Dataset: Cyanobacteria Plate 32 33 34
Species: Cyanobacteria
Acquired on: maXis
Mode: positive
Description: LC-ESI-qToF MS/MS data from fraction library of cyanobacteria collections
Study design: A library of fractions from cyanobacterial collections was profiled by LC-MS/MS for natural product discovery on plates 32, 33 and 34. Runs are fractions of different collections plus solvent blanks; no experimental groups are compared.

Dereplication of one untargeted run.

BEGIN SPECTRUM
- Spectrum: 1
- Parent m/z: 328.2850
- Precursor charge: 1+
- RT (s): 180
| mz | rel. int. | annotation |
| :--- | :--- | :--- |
| 95.0859 | 22 |  |
| 126.1269 | 23 |  |
| 140.1080 | 37 |  |
| 154.1235 | 131 | C9H16NO+ (loss of C10H22O2) |
| 158.1160 | 24 |  |
| 172.1330 | 144 | C9H18NO2+ (loss of C10H20O) |
| 210.1837 | 75 | C13H24NO+ (loss of C6H14O2) |
| 228.1958 | 999 | C13H26NO2+ (loss of C6H12O) |
| 229.1982 | 180 |  |
| 328.2845 | 429 | C19H38NO3+ precursor |
END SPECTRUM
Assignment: The ion is C19H38NO3+. (p = 0.99)

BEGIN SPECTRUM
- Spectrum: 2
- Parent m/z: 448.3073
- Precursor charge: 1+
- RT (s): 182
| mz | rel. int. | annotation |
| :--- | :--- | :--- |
| 105.0708 | 172 | C8H9+ |
| 123.0796 | 169 | C8H11O+ |
| 137.0446 | 193 | C4H9O5+ |
| 171.1177 | 149 | C13H15+ |
| 190.1225 | 999 | C12H16NO+ |
| 191.1238 | 209 |  |
| 208.1313 | 163 |  |
| 209.1351 | 152 |  |
| 337.2506 | 239 | C24H33O+ (loss of C2H9NO4) |
| 347.2341 | 371 |  |
| 348.2352 | 155 |  |
| 412.2855 | 761 | C26H38NO3+ (loss of 2 H2O) |
| 413.2839 | 213 |  |
| 430.2966 | 171 | C26H40NO4+ (loss of H2O) |
END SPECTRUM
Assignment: glycocholic acid, CC(CCC(=O)NCC(=O)O)C1CCC2C3C(O)CC4CC(O)CCC4(C)C3CC(O)C12C or a close isomer (C26H43NO6, [M+H-H2O]+). Likely class: Steroids and steroid derivatives. (p = 0.93).
Chance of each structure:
  glycocholic acid, CC(CCC(=O)NCC(=O)O)C1CCC2C3C(O)CC4CC(O)CCC4(C)C3CC(O)C12C as [M+H-H2O]+ 0.44
  CC(CCC(=O)NCC(=O)O)C1CCC2C3CC(O)C4CC(O)CCC4(C)C3CC(O)C12C as [M+H-H2O]+ 0.05
  CC(CCC(=O)NCC(=O)O)C1CCC2C3C=CC4CC(O)CCC4(C)C3CC(O)C12C as [M+H]+ (in silico) 0.04
  7-oxo-glycolithocholate, CC(CCC(=O)NCC(=O)O)C1CCC2C3C(=O)CC4CC(O)CCC4(C)C3CCC12C as [M+H]+ 0.03
  other 0.44

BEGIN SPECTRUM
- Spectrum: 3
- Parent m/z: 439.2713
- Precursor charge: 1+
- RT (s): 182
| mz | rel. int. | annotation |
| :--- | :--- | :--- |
| 105.0703 | 191 | C8H9+ |
| 106.0738 | 38 |  |
| 122.0964 | 97 | C8H12N+ |
| 134.0961 | 53 | C9H12N+ |
| 162.0911 | 41 | C10H12NO+ |
| 190.1229 | 999 | C12H16NO+ |
| 191.1250 | 143 |  |
| 207.1495 | 940 | C12H19N2O+ |
| 208.1528 | 85 |  |
| 233.1285 | 197 | C13H17N2O2+ |
| 302.1591 | 73 |  |
| 309.1608 | 44 | C19H21N2O2+ (loss of C6H14N2O) |
| 437.3617 | 55 |  |
| 439.2710 | 350 | C25H35N4O3+ precursor |
END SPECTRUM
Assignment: C25H35N4O3+; most likely C25H34N4O3 as [M+H]+. No structure assigned. (p = 0.96).
Chance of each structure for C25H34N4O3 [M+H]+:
  NCCCC(=O)NC(Cc1ccccc1)C(=O)NCCCC(=O)NCCc1ccccc1 (in silico) 0.12
  other 0.88

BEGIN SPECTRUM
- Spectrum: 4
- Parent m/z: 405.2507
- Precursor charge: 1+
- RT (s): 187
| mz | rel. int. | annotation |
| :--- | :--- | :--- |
| 119.0356 | 21 |  |
| 136.0637 | 28 |  |
| 137.0466 | 999 | C5H5N4O+ |
| 138.0479 | 45 |  |
| 251.2011 | 35 |  |
| 387.2386 | 26 |  |
| 405.2508 | 445 | C21H33N4O4+ precursor |
END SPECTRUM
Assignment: C21H33N4O4+; most likely C21H32N4O4 as [M+H]+. No structure assigned. Likely class: Imidazopyrimidines. (p = 0.94)

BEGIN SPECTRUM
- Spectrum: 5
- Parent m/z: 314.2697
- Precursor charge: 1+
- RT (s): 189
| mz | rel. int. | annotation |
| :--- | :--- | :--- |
| 95.0867 | 59 |  |
| 112.1126 | 39 |  |
| 112.1313 | 24 |  |
| 122.0995 | 27 |  |
| 123.0810 | 36 |  |
| 140.1071 | 569 | C8H14NO+ (loss of C10H22O2) |
| 149.0612 | 40 |  |
| 158.1179 | 999 | C8H16NO2+ (loss of C10H20O) |
| 159.1211 | 135 |  |
| 237.1104 | 380 |  |
| 238.1117 | 37 |  |
| 243.1092 | 24 |  |
| 279.2336 | 22 |  |
| 314.2692 | 195 | C18H36NO3+ precursor |
END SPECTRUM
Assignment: The ion is C18H36NO3+. (p = 1.00)

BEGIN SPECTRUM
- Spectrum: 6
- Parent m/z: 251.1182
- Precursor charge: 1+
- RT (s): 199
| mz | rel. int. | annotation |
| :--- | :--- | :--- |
| 103.0527 | 57 |  |
| 105.0706 | 331 | C8H9+ (loss of C8H6N2O) |
| 129.0427 | 73 |  |
| 147.0562 | 562 | C8H7N2O+ (loss of C8H8) |
| 148.0592 | 57 |  |
| 149.0379 | 65 |  |
| 149.0972 | 47 |  |
| 251.1180 | 999 | C16H15N2O+ precursor |
END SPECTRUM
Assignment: C16H15N2O+; most likely C16H14N2O as [M+H]+. No structure assigned. (p = 0.98)

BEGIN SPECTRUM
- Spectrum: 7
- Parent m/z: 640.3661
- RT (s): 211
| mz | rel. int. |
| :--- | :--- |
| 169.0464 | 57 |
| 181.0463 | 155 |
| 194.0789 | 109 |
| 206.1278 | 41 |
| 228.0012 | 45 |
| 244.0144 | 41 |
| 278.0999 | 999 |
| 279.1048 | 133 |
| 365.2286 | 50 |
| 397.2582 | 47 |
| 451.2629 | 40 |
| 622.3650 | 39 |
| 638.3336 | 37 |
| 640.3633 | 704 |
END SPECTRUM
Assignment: Unknown.

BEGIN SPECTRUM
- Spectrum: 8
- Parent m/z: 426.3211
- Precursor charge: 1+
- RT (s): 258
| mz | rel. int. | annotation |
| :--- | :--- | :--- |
| 109.1012 | 59 | C8H13+ |
| 116.0703 | 106 | C5H10NO2+ |
| 121.1000 | 55 | C9H13+ |
| 155.1046 | 54 |  |
| 165.1645 | 58 | C12H21+ |
| 183.1738 | 185 | C12H23O+ |
| 237.2226 | 51 | C16H29O+ (loss of C8H15NO4) |
| 275.2367 | 57 | C19H31O+ (loss of C5H13NO4) |
| 293.2474 | 254 | C19H33O2+ (loss of C5H11NO3) |
| 294.2491 | 55 |  |
| 390.2995 | 57 | C24H40NO3+ (loss of 2 H2O) |
| 408.3107 | 999 | C24H42NO4+ (loss of H2O) |
| 409.3151 | 204 |  |
| 410.3179 | 67 |  |
END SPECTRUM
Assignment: The ion is C24H44NO5+. (p = 1.00)
